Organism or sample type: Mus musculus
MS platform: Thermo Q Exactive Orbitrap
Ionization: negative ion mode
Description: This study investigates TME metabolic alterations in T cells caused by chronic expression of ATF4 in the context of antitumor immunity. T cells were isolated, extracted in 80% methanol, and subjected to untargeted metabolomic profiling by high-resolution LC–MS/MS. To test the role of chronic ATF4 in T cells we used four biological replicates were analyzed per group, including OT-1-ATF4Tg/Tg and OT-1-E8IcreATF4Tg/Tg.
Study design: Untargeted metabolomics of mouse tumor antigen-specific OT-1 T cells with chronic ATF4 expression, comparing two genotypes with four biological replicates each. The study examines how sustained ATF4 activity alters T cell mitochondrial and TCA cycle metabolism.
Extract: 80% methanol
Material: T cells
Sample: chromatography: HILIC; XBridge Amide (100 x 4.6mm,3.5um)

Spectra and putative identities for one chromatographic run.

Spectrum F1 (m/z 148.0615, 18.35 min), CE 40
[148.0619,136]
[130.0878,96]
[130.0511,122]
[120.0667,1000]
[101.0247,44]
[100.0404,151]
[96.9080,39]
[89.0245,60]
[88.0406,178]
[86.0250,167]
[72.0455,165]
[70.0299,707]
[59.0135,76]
Ion formula C5H10NO4-; adduct and structure open.
Peak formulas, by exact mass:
  148.0619: C5H10NO4- precursor
  130.0511: C5H8NO3- loss of H2O
  120.0667: C4H10NO3- loss of CO
  101.0247: C4H5O3- loss of CH5NO
  100.0404: C4H6NO2- loss of CH4O2
  89.0245: C3H5O3- loss of C2H5NO
  88.0406: C3H6NO2- loss of C2H4O2
  86.0250: C3H4NO2- loss of C2H6O2
  72.0455: C3H6NO- loss of C2H4O3
  70.0299: C3H4NO- loss of C2H6O3
  59.0135: C2H3O2- loss of C3H7NO2

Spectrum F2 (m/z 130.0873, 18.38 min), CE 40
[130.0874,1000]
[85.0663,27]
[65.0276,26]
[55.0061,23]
Ion formula C6H12NO2-; adduct and structure open.
Peak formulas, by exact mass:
  130.0874: C6H12NO2- precursor
  85.0663: C5H9O- loss of CH3NO
  65.0276: C4H3N-•

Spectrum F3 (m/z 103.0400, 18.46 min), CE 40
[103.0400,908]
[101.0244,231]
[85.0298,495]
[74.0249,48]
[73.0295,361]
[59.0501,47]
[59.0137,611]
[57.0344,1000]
Ion formula C4H7O3-; adduct and structure open.
Peak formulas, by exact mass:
  103.0400: C4H7O3- precursor
  85.0298: C4H5O2- loss of H2O
  73.0295: C3H5O2- loss of CH2O
  59.0501: C3H7O- loss of CO2
  59.0137: C2H3O2- loss of C2H4O
  57.0344: C3H5O- loss of CH2O2

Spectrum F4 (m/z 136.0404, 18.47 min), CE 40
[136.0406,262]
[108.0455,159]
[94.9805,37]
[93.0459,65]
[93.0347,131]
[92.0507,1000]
C7H6NO2-; most likely C7H7NO2 as [M-H]-. No structure assigned.
Peak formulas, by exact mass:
  136.0406: C7H6NO2- precursor
  108.0455: C6H6NO- loss of CO
  93.0347: C6H5O- loss of HNCO
  92.0507: C6H6N- loss of CO2
Candidates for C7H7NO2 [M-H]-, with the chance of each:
  2-Aminobenzoic acid, Nc1ccccc1C(=O)O 0.05
  N-hydroxy-N-phenylformamide, O=CN(O)c1ccccc1 0.03
  4-aminobenzoic acid, Nc1ccc(C(=O)O)cc1 0.03
  something else 0.89

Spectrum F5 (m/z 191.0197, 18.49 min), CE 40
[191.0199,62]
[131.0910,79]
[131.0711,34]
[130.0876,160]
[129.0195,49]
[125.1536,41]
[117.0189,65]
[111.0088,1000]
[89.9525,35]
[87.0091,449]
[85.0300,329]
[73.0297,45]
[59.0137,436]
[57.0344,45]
C6H8O7, [M-H]-: Citric acid or an isomer (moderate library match). OC(=O)CC(O)(CC(=O)O)C(=O)O. Class: Organic acids and derivatives > Carboxylic acids and derivatives.
Peak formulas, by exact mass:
  191.0199: C6H7O7- precursor
  129.0195: C5H5O4- loss of CH2O3
  111.0088: C5H3O3- loss of CH4O4
  87.0091: C3H3O3-
  85.0300: C4H5O2-
  59.0137: C2H3O2-
  57.0344: C3H5O-

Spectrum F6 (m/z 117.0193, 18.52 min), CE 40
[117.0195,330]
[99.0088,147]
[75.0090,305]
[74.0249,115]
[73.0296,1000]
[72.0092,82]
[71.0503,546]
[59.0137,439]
Ion formula C4H5O4-; adduct and structure open.
Peak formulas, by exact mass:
  117.0195: C4H5O4- precursor
  99.0088: C4H3O3- loss of H2O
  75.0090: C2H3O3- loss of C2H2O
  73.0296: C3H5O2- loss of CO2
  59.0137: C2H3O2- loss of C2H2O2

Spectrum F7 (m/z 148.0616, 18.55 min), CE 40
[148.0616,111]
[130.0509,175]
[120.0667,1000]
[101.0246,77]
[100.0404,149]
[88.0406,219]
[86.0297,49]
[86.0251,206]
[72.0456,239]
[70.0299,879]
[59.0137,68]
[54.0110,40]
Ion formula C5H10NO4-; adduct and structure open.
Peak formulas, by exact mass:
  148.0616: C5H10NO4- precursor
  130.0509: C5H8NO3- loss of H2O
  120.0667: C4H10NO3- loss of CO
  101.0246: C4H5O3- loss of CH5NO
  100.0404: C4H6NO2- loss of CH4O2
  88.0406: C3H6NO2- loss of C2H4O2
  86.0251: C3H4NO2- loss of C2H6O2
  72.0456: C3H6NO- loss of C2H4O3
  70.0299: C3H4NO- loss of C2H6O3
  59.0137: C2H3O2- loss of C3H7NO2

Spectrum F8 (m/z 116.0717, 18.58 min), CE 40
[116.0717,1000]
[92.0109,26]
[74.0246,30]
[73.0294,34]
Ion formula C5H10NO2-; adduct and structure open.
Peak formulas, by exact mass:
  116.0717: C5H10NO2- precursor
  74.0246: C2H4NO2- loss of C3H6
  73.0294: C3H5O2- loss of C2H5N

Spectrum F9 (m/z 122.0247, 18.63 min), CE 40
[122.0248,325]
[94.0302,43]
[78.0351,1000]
C6H4NO2-; most likely C6H5NO2 as [M-H]-. No structure assigned.
Peak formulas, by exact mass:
  122.0248: C6H4NO2- precursor
  94.0302: C5H4NO- loss of CO
  78.0351: C5H4N- loss of CO2

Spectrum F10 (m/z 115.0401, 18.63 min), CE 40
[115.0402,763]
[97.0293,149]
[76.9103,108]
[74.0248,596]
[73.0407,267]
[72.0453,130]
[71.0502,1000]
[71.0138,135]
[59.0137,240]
C5H7O3-; most likely C5H8O3 as [M-H]-. No structure assigned.
Peak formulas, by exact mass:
  115.0402: C5H7O3- precursor
  97.0293: C5H5O2- loss of H2O
  71.0502: C4H7O- loss of CO2
  71.0138: C3H3O2- loss of C2H4O
  59.0137: C2H3O2- loss of C3H4O
Candidates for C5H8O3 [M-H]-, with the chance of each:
  5-oxopentanoate, O=CCCCC(=O)O 0.34
  something else 0.66

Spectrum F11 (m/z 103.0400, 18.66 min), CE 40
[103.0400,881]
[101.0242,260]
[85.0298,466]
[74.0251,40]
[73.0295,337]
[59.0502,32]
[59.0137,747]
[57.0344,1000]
Ion formula C4H7O3-; adduct and structure open.
Peak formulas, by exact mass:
  103.0400: C4H7O3- precursor
  85.0298: C4H5O2- loss of H2O
  73.0295: C3H5O2- loss of CH2O
  59.0137: C2H3O2- loss of C2H4O
  57.0344: C3H5O- loss of CH2O2

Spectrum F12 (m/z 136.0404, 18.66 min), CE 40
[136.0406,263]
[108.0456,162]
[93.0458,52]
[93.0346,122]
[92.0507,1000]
C7H6NO2-; most likely C7H7NO2 as [M-H]-. No structure assigned.
Peak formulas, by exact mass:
  136.0406: C7H6NO2- precursor
  108.0456: C6H6NO- loss of CO
  93.0346: C6H5O- loss of HNCO
  92.0507: C6H6N- loss of CO2
Candidates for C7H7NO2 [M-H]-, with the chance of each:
  2-Aminobenzoic acid, Nc1ccccc1C(=O)O 0.05
  N-hydroxy-N-phenylformamide, O=CN(O)c1ccccc1 0.03
  4-aminobenzoic acid, Nc1ccc(C(=O)O)cc1 0.03
  something else 0.89

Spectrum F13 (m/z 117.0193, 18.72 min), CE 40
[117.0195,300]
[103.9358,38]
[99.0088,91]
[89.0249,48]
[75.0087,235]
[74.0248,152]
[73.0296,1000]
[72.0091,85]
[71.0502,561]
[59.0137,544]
Ion formula C4H5O4-; adduct and structure open.
Peak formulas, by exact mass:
  117.0195: C4H5O4- precursor
  99.0088: C4H3O3- loss of H2O
  89.0249: C3H5O3- loss of CO
  75.0087: C2H3O3- loss of C2H2O
  73.0296: C3H5O2- loss of CO2
  59.0137: C2H3O2- loss of C2H2O2

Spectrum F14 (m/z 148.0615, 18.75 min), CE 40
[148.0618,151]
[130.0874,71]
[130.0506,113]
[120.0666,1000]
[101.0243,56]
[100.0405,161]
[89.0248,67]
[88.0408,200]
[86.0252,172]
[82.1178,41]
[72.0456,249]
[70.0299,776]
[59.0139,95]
Ion formula C5H10NO4-; adduct and structure open.
Peak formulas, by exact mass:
  148.0618: C5H10NO4- precursor
  130.0506: C5H8NO3- loss of H2O
  120.0666: C4H10NO3- loss of CO
  101.0243: C4H5O3- loss of CH5NO
  100.0405: C4H6NO2- loss of CH4O2
  89.0248: C3H5O3- loss of C2H5NO
  88.0408: C3H6NO2- loss of C2H4O2
  86.0252: C3H4NO2- loss of C2H6O2
  72.0456: C3H6NO- loss of C2H4O3
  70.0299: C3H4NO- loss of C2H6O3
  59.0139: C2H3O2- loss of C3H7NO2

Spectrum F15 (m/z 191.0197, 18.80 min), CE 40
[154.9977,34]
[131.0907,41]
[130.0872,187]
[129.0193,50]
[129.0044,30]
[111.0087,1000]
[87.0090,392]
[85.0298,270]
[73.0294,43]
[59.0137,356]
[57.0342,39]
Tentative: Citric acid (C6H8O7, [M-H]-), O=C(O)CC(O)(CC(=O)O)C(=O)O, or a close isomer.
Peak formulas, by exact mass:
  129.0193: C5H5O4- loss of CH2O3
  111.0087: C5H3O3- loss of CH4O4
  87.0090: C3H3O3-
  85.0298: C4H5O2-
  59.0137: C2H3O2-
  57.0342: C3H5O-

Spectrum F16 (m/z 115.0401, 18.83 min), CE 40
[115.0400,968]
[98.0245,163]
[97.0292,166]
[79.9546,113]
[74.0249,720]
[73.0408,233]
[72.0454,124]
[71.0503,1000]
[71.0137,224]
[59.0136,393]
C5H7O3-; most likely C5H8O3 as [M-H]-. No structure assigned.
Peak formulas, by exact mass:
  115.0400: C5H7O3- precursor
  97.0292: C5H5O2- loss of H2O
  71.0503: C4H7O- loss of CO2
  71.0137: C3H3O2- loss of C2H4O
  59.0136: C2H3O2- loss of C3H4O
Candidates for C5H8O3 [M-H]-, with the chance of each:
  5-oxopentanoate, O=CCCCC(=O)O 0.42
  Levulinic acid, CC(=O)CCC(=O)O 0.04
  something else 0.54

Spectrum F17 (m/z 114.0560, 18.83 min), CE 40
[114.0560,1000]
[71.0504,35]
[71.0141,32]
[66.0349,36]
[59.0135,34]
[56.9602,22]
C5H8NO2-; most likely C5H9NO2 as [M-H]-. No structure assigned.
Peak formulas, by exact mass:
  114.0560: C5H8NO2- precursor
  71.0504: C4H7O- loss of HNCO
  71.0141: C3H3O2- loss of C2H5N
  66.0349: C4H4N- loss of CH4O2
  59.0135: C2H3O2- loss of C3H5N

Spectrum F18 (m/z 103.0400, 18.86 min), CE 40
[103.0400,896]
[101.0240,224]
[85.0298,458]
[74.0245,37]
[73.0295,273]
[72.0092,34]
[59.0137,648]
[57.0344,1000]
Ion formula C4H7O3-; adduct and structure open.
Peak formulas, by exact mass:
  103.0400: C4H7O3- precursor
  85.0298: C4H5O2- loss of H2O
  73.0295: C3H5O2- loss of CH2O
  59.0137: C2H3O2- loss of C2H4O
  57.0344: C3H5O- loss of CH2O2
